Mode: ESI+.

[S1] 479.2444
top [60-100%] at m/z 297.185 [C20H25O2+].
high [25-60%] at m/z 159.081 [C11H11O+] / 215.106 [C14H15O2+] / 279.175 [C20H23O+].
mid [5-25%] at m/z 185.093 / 187.075 [C12H11O2+] / 201.089 [C13H13O2+] / 209.132 [C16H17+] / 216.109 / 223.149 [C17H19+] / 227.108 [C15H15O2+] / 241.123 [C16H17O2+] / 242.127 / 251.180 [C19H23+] / 269.189 [C19H25O+] / 280.175 / 298.187.
low [0-5%] at m/z 357.200.
-> Composition C29H35O6+; not identified further. Elutes at 391 s.

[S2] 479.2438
top [60-100%] at m/z 297.185 [C20H25O2+].
high [25-60%] at m/z 159.081 [C11H11O+] / 215.106 [C14H15O2+] / 279.173 [C20H23O+].
mid [5-25%] at m/z 191.106 [C12H15O2+] / 201.091 [C13H13O2+] / 209.133 [C16H17+] / 216.111 / 223.148 [C17H19+] / 227.107 [C15H15O2+] / 227.141 [C16H19O+] / 239.144 [C17H19O+] / 241.121 [C16H17O2+] / 251.179 [C19H23+] / 269.188 [C19H25O+] / 280.175 / 298.187 / 357.206 [C22H29O4+].
-> Composition C29H35O6+; not identified further. Elutes at 391 s.

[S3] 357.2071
top [60-100%] at m/z 279.172 [C20H23O+ (loss of C2H6O3)] / 297.183 [C20H25O2+ (loss of C2H4O2)].
high [25-60%] at m/z 183.103 / 209.133 [C16H17+] / 251.178 [C19H23+].
mid [5-25%] at m/z 109.100 [C8H13+] / 159.079 [C11H11O+] / 161.094 [C11H13O+] / 165.091 [C10H13O2+] / 173.094 [C12H13O+] / 184.109 / 195.117 [C15H15+] / 203.144 [C14H19O+] / 255.143 / 269.188 [C19H25O+ (loss of C3H4O3)] / 280.171 / 298.183 / 315.195 [C20H27O3+ (loss of C2H2O)].
-> Composition C22H29O4+; not identified further. Elutes at 393 s.

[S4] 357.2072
top [60-100%] at m/z 279.173 [C20H23O+ (loss of C2H6O3)] / 297.184 [C20H25O2+ (loss of C2H4O2)].
high [25-60%] at m/z 183.103 [C10H15O3+] / 209.132 [C16H17+] / 251.178 [C19H23+] / 269.191 [C19H25O+ (loss of C3H4O3)] / 315.194 [C20H27O3+ (loss of C2H2O)].
mid [5-25%] at m/z 109.098 / 159.080 [C11H11O+] / 161.095 [C11H13O+] / 165.090 [C10H13O2+] / 184.108 / 201.103 / 201.110 [C10H17O4+] / 223.146 [C17H19+] / 227.144 [C16H19O+] / 280.175 / 298.185.
-> Composition C22H29O4+; not identified further. Elutes at 395 s.

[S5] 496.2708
top [60-100%] at m/z 297.184 [C20H25O2+].
high [25-60%] at m/z 159.080 [C11H11O+] / 215.106 [C14H15O2+] / 279.174 [C20H23O+].
mid [5-25%] at m/z 105.033 [C7H5O+] / 185.096 [C13H13O+] / 201.091 [C13H13O2+] / 209.132 [C16H17+] / 216.108 / 223.148 [C17H19+] / 227.106 [C15H15O2+] / 241.122 [C16H17O2+] / 251.180 [C19H23+] / 255.137 [C17H19O2+] / 269.188 [C19H25O+] / 280.177 / 298.187 / 357.205 [C22H29O4+].
-> Ion C29H38NO6+, likely [M+NH4]+ of C29H34O6; structure open. Class: Prenol lipids. Elutes at 395 s.

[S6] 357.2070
top [60-100%] at m/z 279.174 [C20H23O+ (loss of C2H6O3)] / 297.185 [C20H25O2+ (loss of C2H4O2)].
high [25-60%] at m/z 159.081 [C11H11O+] / 183.102 [C10H15O3+] / 209.132 [C16H17+] / 251.180 [C19H23+].
mid [5-25%] at m/z 173.096 [C12H13O+] / 201.114 [C10H17O4+] / 203.143 [C14H19O+] / 227.144 [C16H19O+] / 237.130 [C17H17O+] / 241.123 [C16H17O2+] / 241.156 [C17H21O+] / 252.182 / 269.188 [C19H25O+ (loss of C3H4O3)] / 280.175 / 298.188 / 315.195 [C20H27O3+ (loss of C2H2O)].
-> Composition C22H29O4+; not identified further. Elutes at 396 s.

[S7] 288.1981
top [60-100%] at m/z 119.085 [C9H11+].
high [25-60%] at m/z 135.079 [C9H11O+].
mid [5-25%] at m/z 91.052 / 95.048 [C6H7O+] / 107.049 [C7H7O+] / 120.089.
low [0-5%] at m/z 99.046 / 107.084 / 136.083 / 272.228.
-> Ion C18H26NO2+, likely [M+NH4]+ of C18H22O2; structure open. Class: Benzene and substituted derivatives. Elutes at 396 s.
Candidates for C18H22O2 [M+NH4]+, with the chance of each: Dicumyl peroxide, CC(C)(OOC(C)(C)c1ccccc1)c1ccccc1: 0.10; something else: 0.90

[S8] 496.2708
top [60-100%] at m/z 297.184 [C20H25O2+].
high [25-60%] at m/z 159.080 [C11H11O+] / 215.107 [C14H15O2+] / 279.174 [C20H23O+].
mid [5-25%] at m/z 105.033 [C7H5O+] / 185.096 [C13H13O+] / 201.090 [C13H13O2+] / 209.132 [C16H17+] / 216.111 / 223.148 [C17H19+] / 227.106 [C15H15O2+] / 241.122 [C16H17O2+] / 251.179 [C19H23+] / 269.189 [C19H25O+] / 280.176 / 298.187 / 315.192 [C20H27O3+] / 357.204 [C22H29O4+].
-> Ion C29H38NO6+, likely [M+NH4]+ of C29H34O6; structure open. Class: Prenol lipids. Elutes at 396 s.

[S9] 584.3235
top [60-100%] at m/z 131.049 [C9H7O+] / 299.200 [C20H27O2+].
mid [5-25%] at m/z 103.054 [C8H7+] / 107.048 [C7H7O+] / 132.052 / 133.099 [C10H13+] / 193.159 [C13H21O+] / 211.147 [C16H19+] / 219.137 [C14H19O2+] / 239.142 [C17H19O+] / 253.194 [C19H25+] / 271.205 [C19H27O+] / 281.188 [C20H25O+] / 300.203 / 317.209 [C20H29O3+] / 419.254 [C28H35O3+] / 447.250 [C29H35O4+].
low [0-5%] at m/z 225.164 [C17H21+].
-> Ion C33H46NO8+, likely [M+NH4]+ of C33H42O8; structure open. Elutes at 397 s.

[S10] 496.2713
top [60-100%] at m/z 297.184 [C20H25O2+].
high [25-60%] at m/z 215.106 [C14H15O2+] / 279.174 [C20H23O+].
mid [5-25%] at m/z 105.033 [C7H5O+] / 159.080 [C11H11O+] / 185.096 [C13H13O+] / 201.091 [C13H13O2+] / 209.132 [C16H17+] / 216.110 / 223.147 [C17H19+] / 227.106 [C15H15O2+] / 241.122 [C16H17O2+] / 251.179 [C19H23+] / 269.189 [C19H25O+] / 280.177 / 298.187 / 315.197 [C20H27O3+] / 357.205 [C22H29O4+].
-> Ion C29H38NO6+, likely [M+NH4]+ of C29H34O6; structure open. Class: Prenol lipids. Elutes at 398 s.

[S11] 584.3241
top [60-100%] at m/z 131.049 [C9H7O+] / 299.200 [C20H27O2+].
mid [5-25%] at m/z 107.048 [C7H7O+] / 132.052 / 133.101 [C10H13+] / 175.148 [C13H19+] / 193.158 [C13H21O+] / 219.138 [C14H19O2+] / 253.195 [C19H25+] / 271.204 [C19H27O+] / 281.189 [C20H25O+] / 282.193 / 300.203 / 317.210 [C20H29O3+] / 447.250 [C29H35O4+].
low [0-5%] at m/z 211.147 [C16H19+] / 225.164 [C17H21+] / 419.254 [C28H35O3+].
-> Ion C33H46NO8+, likely [M+NH4]+ of C33H42O8; structure open. Elutes at 398 s.

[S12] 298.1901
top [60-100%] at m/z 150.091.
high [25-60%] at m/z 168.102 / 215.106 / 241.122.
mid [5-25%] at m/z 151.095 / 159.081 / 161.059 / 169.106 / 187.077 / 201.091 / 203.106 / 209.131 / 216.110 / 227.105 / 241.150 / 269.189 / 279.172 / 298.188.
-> No annotation. Elutes at 399 s.

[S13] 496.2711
top [60-100%] at m/z 297.184 [C20H25O2+].
high [25-60%] at m/z 159.080 [C11H11O+] / 215.106 [C14H15O2+] / 279.174 [C20H23O+].
mid [5-25%] at m/z 105.032 [C7H5O+] / 201.090 [C13H13O2+] / 209.132 [C16H17+] / 216.109 / 223.148 [C17H19+] / 227.107 [C15H15O2+] / 241.122 [C16H17O2+] / 251.180 [C19H23+] / 255.137 [C17H19O2+] / 269.190 [C19H25O+] / 280.177 / 298.188 / 315.195 [C20H27O3+] / 357.205 [C22H29O4+].
-> Ion C29H38NO6+, likely [M+NH4]+ of C29H34O6; structure open. Class: Prenol lipids. Elutes at 399 s.

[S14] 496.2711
top [60-100%] at m/z 297.184 [C20H25O2+].
high [25-60%] at m/z 159.080 [C11H11O+] / 215.107 [C14H15O2+] / 279.173 [C20H23O+].
mid [5-25%] at m/z 105.033 [C7H5O+] / 185.096 [C13H13O+] / 201.090 [C13H13O2+] / 209.132 [C16H17+] / 216.110 / 223.148 [C17H19+] / 227.107 [C15H15O2+] / 241.122 [C16H17O2+] / 251.178 [C19H23+] / 255.137 [C17H19O2+] / 269.189 [C19H25O+] / 280.176 / 298.187 / 357.205 [C22H29O4+].
-> Ion C29H38NO6+, likely [M+NH4]+ of C29H34O6; structure open. Class: Prenol lipids. Elutes at 400 s.

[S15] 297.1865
top [60-100%] at m/z 215.106 [C14H15O2+ (loss of C6H10)] / 241.122 [C16H17O2+ (loss of C4H8)] / 297.184 [C20H25O2+ (precursor)].
high [25-60%] at m/z 150.091 / 227.106 [C15H15O2+ (loss of C5H10)].
mid [5-25%] at m/z 159.080 [C11H11O+] / 161.059 [C10H9O2+] / 168.101 / 175.075 [C11H11O2+] / 177.090 [C11H13O2+] / 187.075 [C12H11O2+] / 201.091 [C13H13O2+ (loss of C7H12)] / 203.108 [C13H15O2+ (loss of C7H10)] / 213.130 / 216.109 / 223.148 [C17H19+ (loss of C3H6O2)] / 269.188 [C19H25O+ (loss of CO)] / 279.172 [C20H23O+ (loss of H2O)].
-> Composition C20H25O2+; not identified further. Elutes at 401 s.

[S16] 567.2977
top [60-100%] at m/z 131.049 [C9H7O+].
high [25-60%] at m/z 299.200 [C20H27O2+].
mid [5-25%] at m/z 88.075 / 107.049 [C7H7O+] / 132.052 / 133.100 [C10H13+] / 175.149 [C13H19+] / 193.159 [C13H21O+] / 219.138 [C14H19O2+] / 225.162 [C17H21+] / 253.194 [C19H25+] / 271.205 [C19H27O+] / 281.189 [C20H25O+] / 282.191 / 300.203 / 317.210 [C20H29O3+] / 419.255 [C28H35O3+] / 447.251 [C29H35O4+].
-> Ion C33H43O8+, likely [M+H]+ of C33H42O8; structure open. Elutes at 402 s.

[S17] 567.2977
top [60-100%] at m/z 131.049 [C9H7O+] / 299.200 [C20H27O2+].
mid [5-25%] at m/z 88.075 / 107.049 [C7H7O+] / 132.053 / 133.100 [C10H13+] / 175.148 [C13H19+] / 193.158 [C13H21O+] / 219.137 [C14H19O2+] / 225.163 [C17H21+] / 253.194 [C19H25+] / 271.204 [C19H27O+] / 281.190 [C20H25O+] / 300.202 / 317.211 [C20H29O3+] / 419.253 [C28H35O3+] / 447.249 [C29H35O4+].
low [0-5%] at m/z 507.272 [C31H39O6+ (loss of C2H4O2)].
-> Ion C33H43O8+, likely [M+H]+ of C33H42O8; structure open. Elutes at 403 s.

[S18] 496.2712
top [60-100%] at m/z 297.185 [C20H25O2+].
high [25-60%] at m/z 215.106 [C14H15O2+] / 279.174 [C20H23O+].
mid [5-25%] at m/z 105.033 [C7H5O+] / 159.080 [C11H11O+] / 185.096 [C13H13O+] / 201.091 [C13H13O2+] / 209.132 [C16H17+] / 216.110 / 223.148 [C17H19+] / 227.106 [C15H15O2+] / 241.122 [C16H17O2+] / 251.178 [C19H23+] / 255.137 [C17H19O2+] / 269.190 [C19H25O+] / 280.176 / 298.187 / 357.205 [C22H29O4+].
-> Ion C29H38NO6+, likely [M+NH4]+ of C29H34O6; structure open. Class: Prenol lipids. Elutes at 404 s.

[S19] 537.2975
top [60-100%] at m/z 313.176.
high [25-60%] at m/z 349.212.
mid [5-25%] at m/z 91.053 [C7H7+] / 149.099 / 177.163 [C13H21+] / 186.094 / 209.127 [C11H17N2O2+] / 215.115 / 251.140 / 252.161 / 255.177 [C18H23O+] / 269.184 [C14H25N2O3+] / 289.189 [C17H25N2O2+] / 347.193 [C19H27N2O4+] / 347.200 [C24H27O2+] / 479.343 / 520.329 / 521.318.
-> Composition C31H41N2O6+; not identified further. Another ion of the same compound would help confirm this. Elutes at 405 s.

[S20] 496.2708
top [60-100%] at m/z 297.185 [C20H25O2+].
high [25-60%] at m/z 215.107 [C14H15O2+] / 279.173 [C20H23O+].
mid [5-25%] at m/z 105.033 [C7H5O+] / 159.080 [C11H11O+] / 185.095 [C13H13O+] / 201.091 [C13H13O2+] / 209.132 [C16H17+] / 216.110 / 223.148 [C17H19+] / 227.106 [C15H15O2+] / 241.122 [C16H17O2+] / 251.179 [C19H23+] / 269.189 [C19H25O+] / 280.176 / 298.188 / 315.196 [C20H27O3+] / 357.205 [C22H29O4+].
-> Ion C29H38NO6+, likely [M+NH4]+ of C29H34O6; structure open. Class: Prenol lipids. Elutes at 405 s.

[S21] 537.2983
top [60-100%] at m/z 313.179 [C20H25O3+].
high [25-60%] at m/z 295.171 [C20H23O2+] / 299.201 [C20H27O2+] / 479.346.
mid [5-25%] at m/z 147.112 [C6H15N2O2+] / 163.040 [C9H7O3+] / 225.189 / 278.913 / 281.193 / 305.188 / 315.203 / 331.246 / 347.189 / 349.219 [C24H29O2+] / 477.156 / 478.241 / 495.228 / 535.233.
-> Composition C31H41N2O6+; not identified further. Another ion of the same compound would help confirm this. Elutes at 406 s.

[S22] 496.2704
top [60-100%] at m/z 297.185 [C20H25O2+].
high [25-60%] at m/z 215.107 [C14H15O2+] / 279.173 [C20H23O+].
mid [5-25%] at m/z 105.033 [C7H5O+] / 159.080 [C11H11O+] / 187.076 [C12H11O2+] / 201.090 [C13H13O2+] / 209.133 [C16H17+] / 216.108 / 223.147 [C17H19+] / 227.106 [C15H15O2+] / 241.122 [C16H17O2+] / 251.180 [C19H23+] / 269.190 [C19H25O+] / 280.178 / 298.187 / 315.196 [C20H27O3+] / 357.202 [C22H29O4+].
-> Ion C29H38NO6+, likely [M+NH4]+ of C29H34O6; structure open. Class: Prenol lipids. Elutes at 406 s.

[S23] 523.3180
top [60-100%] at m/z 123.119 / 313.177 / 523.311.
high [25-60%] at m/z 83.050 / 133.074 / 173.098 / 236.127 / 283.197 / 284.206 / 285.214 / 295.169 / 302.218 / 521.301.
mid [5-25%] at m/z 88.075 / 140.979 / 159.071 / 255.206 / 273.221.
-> Not annotated. Elutes at 431 s.

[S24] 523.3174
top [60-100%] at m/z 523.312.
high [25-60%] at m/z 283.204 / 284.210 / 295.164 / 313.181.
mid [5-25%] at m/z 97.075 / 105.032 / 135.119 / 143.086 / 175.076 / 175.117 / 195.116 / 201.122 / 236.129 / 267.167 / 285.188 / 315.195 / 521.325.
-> No confident match or formula. Elutes at 435 s.

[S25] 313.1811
top [60-100%] at m/z 313.178 [C20H25O3+ (precursor)].
mid [5-25%] at m/z 123.080 [C8H11O+] / 171.080 [C12H11O+] / 191.107 [C12H15O2+] / 199.112 [C14H15O+] / 207.116 [C16H15+] / 211.115 / 225.132 / 235.109 [C17H15O+ (loss of C3H10O2)] / 267.175 [C19H23O+ (loss of CH2O2)] / 277.160 [C20H21O+ (loss of 2 H2O)] / 295.168 [C20H23O2+ (loss of H2O)] / 296.173.
low [0-5%] at m/z 135.079 [C9H11O+] / 163.110 [C11H15O+] / 195.119 / 197.128 / 217.124 [C14H17O2+ (loss of C6H8O)].
-> Composition C20H25O3+; not identified further. Elutes at 435 s.

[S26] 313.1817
top [60-100%] at m/z 313.179 [C20H25O3+ (precursor)].
mid [5-25%] at m/z 171.081 [C12H11O+] / 207.117 [C16H15+] / 211.114 [C15H15O+] / 225.125 [C16H17O+ (loss of C4H8O2)] / 253.123 [C17H17O2+ (loss of C3H8O)] / 267.173 [C19H23O+ (loss of CH2O2)] / 277.157 [C20H21O+ (loss of 2 H2O)] / 295.167 [C20H23O2+ (loss of H2O)] / 296.172.
low [0-5%] at m/z 121.065 [C8H9O+] / 123.080 [C8H11O+] / 161.097 [C11H13O+] / 163.112 [C11H15O+] / 189.128 [C13H17O+] / 191.105 [C12H15O2+] / 217.120 [C14H17O2+ (loss of C6H8O)] / 285.186 [C19H25O2+ (loss of CO)].
-> Best ion formula, uncertain: C20H25O3+. Elutes at 440 s.

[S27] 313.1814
top [60-100%] at m/z 313.179 [C20H25O3+ (precursor)].
mid [5-25%] at m/z 123.079 [C8H11O+] / 171.081 [C12H11O+] / 211.110 [C15H15O+] / 225.126 [C16H17O+ (loss of C4H8O2)] / 253.123 [C17H17O2+ (loss of C3H8O)] / 267.172 [C19H23O+ (loss of CH2O2)] / 277.155 [C20H21O+ (loss of 2 H2O)] / 295.167 [C20H23O2+ (loss of H2O)].
low [0-5%] at m/z 163.112 [C11H15O+] / 197.130 [C15H17+] / 199.111 [C14H15O+] / 207.120 / 209.132 [C16H17+] / 217.120 [C14H17O2+ (loss of C6H8O)] / 237.130 / 285.184 [C19H25O2+ (loss of CO)] / 296.171.
-> Best ion formula, uncertain: C20H25O3+. Elutes at 442 s.

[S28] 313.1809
top [60-100%] at m/z 313.179 [C20H25O3+ (precursor)].
mid [5-25%] at m/z 107.084 [C8H11+] / 123.079 [C8H11O+] / 171.079 [C12H11O+] / 207.116 [C16H15+] / 225.128 [C16H17O+ (loss of C4H8O2)] / 267.176 [C19H23O+ (loss of CH2O2)] / 277.156 [C20H21O+ (loss of 2 H2O)] / 295.170 [C20H23O2+ (loss of H2O)].
low [0-5%] at m/z 121.063 [C8H9O+] / 191.105 [C12H15O2+] / 197.134 [C15H17+] / 199.114 / 211.113 [C15H15O+] / 217.123 [C14H17O2+ (loss of C6H8O)] / 223.112 [C16H15O+ (loss of C4H10O2)] / 239.180 [C18H23+ (loss of C2H2O3)] / 296.171.
-> Best ion formula, uncertain: C20H25O3+. Elutes at 453 s.

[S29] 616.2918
top [60-100%] at m/z 295.168 [C20H23O2+].
high [25-60%] at m/z 336.250.
mid [5-25%] at m/z 105.032 [C7H5O+] / 159.081 [C11H11O+] / 173.094 [C12H13O+] / 211.112 [C15H15O+] / 249.161 [C19H21+] / 267.174 [C19H23O+] / 277.157 [C20H21O+] / 296.170 / 313.180 [C20H25O3+] / 337.258 / 399.197 / 417.206 [C27H29O4+] / 418.204 [C26H28NO4+].
low [0-5%] at m/z 225.124 / 253.123 [C17H17O2+] / 268.174.
-> Ion C36H42NO8+, likely [M+NH4]+ of C36H38O8; structure open. Class: Prenol lipids. Elutes at 462 s.

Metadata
Sample origin: Euphorbia weberbaueri
Acquired on: Maxis II q-TOF
Preparation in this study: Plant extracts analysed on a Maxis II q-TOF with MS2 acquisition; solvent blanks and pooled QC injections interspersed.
Title: Various plant parts
Keywords: Euphorbia, LC-MS
MassIVE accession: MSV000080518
